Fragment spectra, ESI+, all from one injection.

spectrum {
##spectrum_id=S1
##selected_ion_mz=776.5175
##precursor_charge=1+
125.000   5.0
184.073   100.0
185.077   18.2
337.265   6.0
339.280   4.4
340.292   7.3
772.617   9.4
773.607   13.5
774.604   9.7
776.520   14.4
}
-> phosphatidylcholine; PC 36:7; C44H74NO8P; [M+H]+. Eluted at 12.1 min.

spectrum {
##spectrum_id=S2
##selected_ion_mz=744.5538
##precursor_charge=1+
125.001   3.5
146.983   3.1
164.009   6.8 (C4H7NO4P+)
184.074   100.0
185.077   10.8
601.514   5.8
602.529   5.7
606.473   3.1
725.554   3.1
740.499   3.2
740.538   4.3
741.545   4.1
742.530   6.7
744.550   22.6 (C41H79NO8P+ precursor)
}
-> Best ion formula, uncertain: C41H79NO8P+. Eluted at 15.7 min.

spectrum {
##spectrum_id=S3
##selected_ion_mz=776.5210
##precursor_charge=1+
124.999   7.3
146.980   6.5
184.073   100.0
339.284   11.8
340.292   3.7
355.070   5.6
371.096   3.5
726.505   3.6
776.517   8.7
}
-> Ion C44H75NO8P+, likely [M+H]+ of C44H74NO8P; structure open. Confidence 0.95. Eluted at 12.6 min.

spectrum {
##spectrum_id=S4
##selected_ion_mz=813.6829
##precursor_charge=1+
124.998   3.8
146.980   4.7
184.073   100.0
185.076   7.3
200.952   9.5
208.000   4.2 (C5H7NO6P+)
313.274   4.2
337.274   7.8
361.267   5.2
363.296   5.5
461.195   3.4
676.869   3.7
744.848   3.6
813.683   18.0 (C47H94N2O6P+ precursor)
}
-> Ion C47H94N2O6P+, likely [M+H]+ of C47H93N2O6P; structure open. Confidence 0.93. Eluted at 11.9 min.

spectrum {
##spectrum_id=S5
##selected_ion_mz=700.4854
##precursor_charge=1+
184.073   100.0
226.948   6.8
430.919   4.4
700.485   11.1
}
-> Ion formula C36H72NNaO8P+; adduct and structure open. Class: Glycerophospholipids. This ion alone may not settle the call. Confidence 0.94. Eluted at 12.8 min.

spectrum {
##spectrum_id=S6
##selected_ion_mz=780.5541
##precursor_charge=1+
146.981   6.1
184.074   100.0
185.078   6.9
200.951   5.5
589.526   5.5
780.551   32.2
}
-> Ion C44H79NO8P+, likely [M+H]+ of C44H78NO8P; structure open. Confidence 0.95. Eluted at 13.0 min.

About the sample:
Organism or sample type: Homo sapiens
MS platform: maXis
Sample: material: lung tissue; extract: ethyl acetate:methanol:water 2:2:1; clinical group: cystic fibrosis
Project: Cystic Fibrosis Human lung tissue
Keywords: cystic fibrosis, human tissue, lung
